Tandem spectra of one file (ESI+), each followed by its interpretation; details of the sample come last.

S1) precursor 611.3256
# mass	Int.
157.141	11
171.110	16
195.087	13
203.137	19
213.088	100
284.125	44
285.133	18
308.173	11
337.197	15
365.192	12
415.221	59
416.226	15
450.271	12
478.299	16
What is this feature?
Best formula C31H40F2N8O3 as [M+H]+; not identified further. Retention time: 3.4 min.
Fragment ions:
- m/z 195.087 C8H11N4O2+
- m/z 213.088 C10H9N6+
- m/z 308.173 C14H22N5O3+
- m/z 450.271 C28H34F2N3+

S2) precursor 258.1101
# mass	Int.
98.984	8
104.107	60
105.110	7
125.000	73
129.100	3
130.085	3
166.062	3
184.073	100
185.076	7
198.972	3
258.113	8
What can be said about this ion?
Formula C8H20NO6P, ion [M+H]+. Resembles Glycero-3-phosphocholine (C[N+](C)(C)CCOP(=O)([O-])OCC(O)CO) but not peak for peak; possibly an isomer. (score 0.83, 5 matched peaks). Retention time: 0.3 min.
Fragment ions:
- m/z 98.984 H4O4P+
- m/z 104.107 C5H14NO+
- m/z 125.000 C2H6O4P+
- m/z 166.062 C5H13NO3P+ loss of C3H8O3
- m/z 184.073 C5H15NO4P+ loss of C3H6O2
- m/z 258.113 C8H21NO6P+ (precursor)

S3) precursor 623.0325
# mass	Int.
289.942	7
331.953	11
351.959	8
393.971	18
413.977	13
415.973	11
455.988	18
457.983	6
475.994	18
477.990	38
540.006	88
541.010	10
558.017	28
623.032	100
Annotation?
No confident match or formula. Retention time: 1.6 min.

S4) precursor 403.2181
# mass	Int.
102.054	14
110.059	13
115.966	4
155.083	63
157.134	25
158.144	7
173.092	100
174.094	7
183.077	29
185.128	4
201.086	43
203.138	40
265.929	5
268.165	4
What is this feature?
Likely formula C17H30N4O7 ([M+H]+, ion C17H31N4O7+). Retention time: 0.9 min.
Fragment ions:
- m/z 102.054 C4H8NO2+
- m/z 110.059 C6H8NO+
- m/z 155.083 C7H11N2O2+
- m/z 157.134 C8H17N2O+
- m/z 173.092 C7H13N2O3+
- m/z 183.077 C8H11N2O3+
- m/z 185.128 C9H17N2O2+
- m/z 201.086 C8H13N2O4+
- m/z 203.138 C9H19N2O3+

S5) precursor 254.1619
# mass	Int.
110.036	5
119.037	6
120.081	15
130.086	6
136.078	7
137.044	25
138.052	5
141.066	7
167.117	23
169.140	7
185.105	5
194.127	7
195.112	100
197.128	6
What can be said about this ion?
Likely formula C11H19N5O2 ([M+H]+, ion C11H20N5O2+). Retention time: 0.4 min.
Structure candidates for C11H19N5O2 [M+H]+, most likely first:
- Verpacamide A, NC(N)=NCCCC1NC(=O)C2CCCN2C1=O: 0.51
- none of these: 0.49
Fragment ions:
- m/z 110.036 C4H4N3O+
- m/z 120.081 C8H10N+
- m/z 130.086 C6H12NO2+
- m/z 141.066 C6H9N2O2+
- m/z 167.117 C7H13N5+•
- m/z 195.112 C8H13N5O+•
- m/z 197.128 C10H17N2O2+ loss of CH3N3

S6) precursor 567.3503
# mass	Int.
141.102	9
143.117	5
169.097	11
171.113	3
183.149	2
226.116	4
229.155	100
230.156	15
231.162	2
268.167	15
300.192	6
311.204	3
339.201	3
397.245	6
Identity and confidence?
Likely formula C27H46N6O7 ([M+H]+, ion C27H47N6O7+). Retention time: 3.3 min.
Fragment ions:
- m/z 141.102 C7H13N2O+
- m/z 143.117 C7H15N2O+
- m/z 169.097 C8H13N2O2+
- m/z 229.155 C11H21N2O3+
- m/z 300.192 C14H26N3O4+
- m/z 397.245 C19H33N4O5+

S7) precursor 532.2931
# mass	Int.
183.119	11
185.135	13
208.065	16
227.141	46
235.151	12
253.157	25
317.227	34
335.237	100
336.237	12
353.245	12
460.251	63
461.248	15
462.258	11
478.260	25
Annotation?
Likely formula C26H45NO8S ([M+H]+, ion C26H46NO8S+). Class: Steroids and steroid derivatives. Retention time: 3.9 min.
Structure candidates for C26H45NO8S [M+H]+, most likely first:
- CC(CCC(=O)NCCS(=O)(=O)O)C1CCC2(O)C3C(O)CC4CC(O)CC(O)C4(C)C3CCC12C: 0.04
- CC(CCC(=O)NCCS(=O)(=O)O)C1CCC2C3C(O)C(O)C4CC(O)CCC4(C)C3CC(O)C12C (in silico): 0.03
- CC(CCC(=O)NCCS(=O)(=O)O)C1CCC2C3C(O)CC4CC(O)CC(O)C4(C)C3CC(O)C12C (in silico): 0.03
- none of these: 0.90
Fragment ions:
- m/z 208.065 C7H14NO4S+
- m/z 235.151 C15H23S+
- m/z 317.227 C24H29+
- m/z 335.237 C24H31O+
- m/z 336.237 C16H34NO6+
- m/z 460.251 C26H38NO4S+ loss of H8O4

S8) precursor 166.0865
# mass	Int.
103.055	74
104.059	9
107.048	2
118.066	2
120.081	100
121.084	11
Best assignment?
[M+H]+ of C9H11NO2: Phenylalanine, NC(Cc1ccccc1)C(=O)O. Retention time: 0.4 min.
Structure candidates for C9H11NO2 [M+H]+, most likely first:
- Phenylalanine, NC(Cc1ccccc1)C(=O)O: 0.93
- none of these: 0.07
Fragment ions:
- m/z 103.055 C8H7+ loss of CH5NO2
- m/z 120.081 C8H10N+ phenylalanine immonium

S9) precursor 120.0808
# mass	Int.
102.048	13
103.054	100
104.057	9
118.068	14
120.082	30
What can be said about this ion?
Composition C8H10N+; not identified further. Possibly formed in the source. Retention time: 0.4 min.
Fragment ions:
- m/z 103.054 C8H7+ loss of NH3
- m/z 120.082 C8H10N+ (precursor)

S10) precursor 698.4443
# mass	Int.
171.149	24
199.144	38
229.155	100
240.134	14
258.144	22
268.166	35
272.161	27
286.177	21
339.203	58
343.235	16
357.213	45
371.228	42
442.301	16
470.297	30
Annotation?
Likely formula C33H59N7O9 ([M+H]+, ion C33H60N7O9+). Retention time: 3.5 min.
Fragment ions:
- m/z 171.149 C9H19N2O+
- m/z 199.144 C10H19N2O2+
- m/z 229.155 C11H21N2O3+
- m/z 240.134 C11H18N3O3+
- m/z 258.144 C11H20N3O4+
- m/z 268.166 C13H22N3O3+
- m/z 339.203 C16H27N4O4+
- m/z 343.235 C16H31N4O4+
- m/z 470.297 C22H40N5O6+

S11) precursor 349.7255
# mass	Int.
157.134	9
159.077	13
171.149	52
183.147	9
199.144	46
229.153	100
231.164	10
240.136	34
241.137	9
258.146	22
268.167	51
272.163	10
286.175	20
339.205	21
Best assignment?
Unknown. Retention time: 3.5 min.

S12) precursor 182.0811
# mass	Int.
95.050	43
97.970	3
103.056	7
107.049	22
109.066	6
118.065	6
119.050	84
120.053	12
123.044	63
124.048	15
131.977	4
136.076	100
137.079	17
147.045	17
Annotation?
Level 3: C9H11NO3 | [M+H]+ | Tyrosine or isomer | c1cc(CC(N)C(=O)O)ccc1O The isomer o-Tyrosine (NC(Cc1ccccc1O)C(=O)O) fits about as well. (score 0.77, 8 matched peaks). Retention time: 0.4 min.
Fragment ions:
- m/z 95.050 C6H7O+ loss of C3H5NO2
- m/z 107.049 C7H7O+ loss of C2H5NO2
- m/z 119.050 C8H7O+ loss of CH5NO2
- m/z 123.044 C7H7O2+ loss of C2H5NO
- m/z 136.076 C8H10NO+ loss of CH2O2
- m/z 147.045 C9H7O2+ loss of H2O + NH3

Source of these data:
Study organism: Chordata
Acquired on: maXis
Animal group: mammal
Method: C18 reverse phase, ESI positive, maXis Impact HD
Extract: methanol (100%)
Material: feces (bile acid extract)
Health: no disease reported
Title: TEST Bile Acids
